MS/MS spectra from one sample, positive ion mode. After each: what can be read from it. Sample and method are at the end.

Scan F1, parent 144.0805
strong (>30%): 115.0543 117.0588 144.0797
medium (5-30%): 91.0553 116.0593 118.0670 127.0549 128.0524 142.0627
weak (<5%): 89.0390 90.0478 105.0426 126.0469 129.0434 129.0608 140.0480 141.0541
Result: The ion is C10H10N+. Possibly formed in the source. Estimated probability 0.91. Retention time: 1.1 min.
Peaks: 89.0390 C7H5+ loss of C3H5N; 91.0553 C7H7+ loss of C3H3N; 115.0543 C9H7+ loss of CH3N; 127.0549 C10H7+ loss of NH3; 144.0797 C10H10N+ (precursor)

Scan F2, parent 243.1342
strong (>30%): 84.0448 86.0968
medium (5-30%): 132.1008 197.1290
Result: The ion is C11H19N2O4+. Class: Carboxylic acids and derivatives. Estimated probability 1.00. Retention time: 2.9 min.
Peaks: 84.0448 C4H6NO+; 86.0968 C5H12N+; 197.1290 C10H17N2O2+ loss of CH2O2

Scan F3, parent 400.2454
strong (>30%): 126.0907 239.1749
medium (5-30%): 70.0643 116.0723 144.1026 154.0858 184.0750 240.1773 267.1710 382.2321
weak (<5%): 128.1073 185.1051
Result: No annotation. Retention time: 2.9 min.

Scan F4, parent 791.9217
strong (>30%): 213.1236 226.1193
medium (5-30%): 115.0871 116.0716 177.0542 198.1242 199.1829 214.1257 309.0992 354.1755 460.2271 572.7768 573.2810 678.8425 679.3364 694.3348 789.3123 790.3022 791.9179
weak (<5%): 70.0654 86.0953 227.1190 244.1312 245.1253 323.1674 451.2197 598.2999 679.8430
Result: Unknown. Retention time: 4.0 min.

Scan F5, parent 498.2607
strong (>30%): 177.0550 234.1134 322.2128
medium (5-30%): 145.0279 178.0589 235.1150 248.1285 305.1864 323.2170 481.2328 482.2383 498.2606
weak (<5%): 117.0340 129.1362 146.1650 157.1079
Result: The ion is C27H36N3O6+. Class: Cinnamic acids and derivatives. Estimated probability 1.00. Retention time: 4.0 min.
Peaks: 145.0279 C9H5O2+; 146.1650 C7H20N3+; 177.0550 C10H9O3+; 234.1134 C13H16NO3+; 248.1285 C14H18NO3+; 305.1864 C17H25N2O3+; 322.2128 C17H28N3O3+; 481.2328 C27H33N2O6+ loss of NH3; 498.2606 C27H36N3O6+ (precursor)

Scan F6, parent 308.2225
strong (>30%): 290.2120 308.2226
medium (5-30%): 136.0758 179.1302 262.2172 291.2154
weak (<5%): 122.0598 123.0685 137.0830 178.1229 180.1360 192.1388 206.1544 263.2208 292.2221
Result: Likely formula C18H29NO3 ([M+H]+, ion C18H30NO3+). Class: Pyridines and derivatives. Estimated probability 1.00. Retention time: 4.7 min.
Peaks: 122.0598 C7H8NO+; 136.0758 C8H10NO+; 179.1302 C11H17NO+•; 192.1388 C12H18NO+; 262.2172 C17H28NO+ loss of CH2O2; 290.2120 C18H28NO2+ loss of H2O; 308.2226 C18H30NO3+ (precursor)

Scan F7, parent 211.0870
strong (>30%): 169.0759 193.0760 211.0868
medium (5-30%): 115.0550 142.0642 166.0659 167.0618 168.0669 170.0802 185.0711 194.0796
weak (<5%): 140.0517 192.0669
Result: C13H10N2O, seen as [M+H]+. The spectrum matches 1-acetyl beta carboline, CC(=O)c1nccc2c1[nH]c1ccccc12 (MSI level 2). Belongs to Alkaloids and derivatives > Harmala alkaloids. Retention time: 5.3 min.
Peaks: 166.0659 C12H8N+ loss of CH3NO; 169.0759 C11H9N2+ loss of C2H2O; 185.0711 C11H9N2O+ loss of C2H2; 193.0760 C13H9N2+ loss of H2O; 211.0868 C13H11N2O+ (precursor)

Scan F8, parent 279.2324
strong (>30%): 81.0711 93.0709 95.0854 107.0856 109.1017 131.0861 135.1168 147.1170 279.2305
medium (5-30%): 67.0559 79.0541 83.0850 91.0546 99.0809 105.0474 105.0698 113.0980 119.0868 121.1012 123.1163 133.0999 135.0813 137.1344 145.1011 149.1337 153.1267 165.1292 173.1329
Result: The ion is C18H31O2+. Class: Fatty Acyls. Estimated probability 1.00. Retention time: 6.3 min.
Peaks: 79.0541 C6H7+; 83.0850 C6H11+; 91.0546 C7H7+; 93.0709 C7H9+; 95.0854 C7H11+; 99.0809 C6H11O+; 105.0698 C8H9+; 107.0856 C8H11+; 109.1017 C8H13+; 121.1012 C9H13+; 123.1163 C9H15+; 131.0861 C10H11+; 135.0813 C9H11O+; 135.1168 C10H15+; 145.1011 C11H13+; 147.1170 C11H15+; 153.1267 C10H17O+; 279.2305 C18H31O2+ (precursor)

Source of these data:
Source given for the study: food metagenome
MS platform: maXis
Material: Grain_mixture_only_brewing
Extract: ethanol-water (19:1)
Setting: solid material, frozen
Food category: food_source_plant
Method: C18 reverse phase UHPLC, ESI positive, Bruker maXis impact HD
Study: GFOP - Food - Beverage - Data set 1
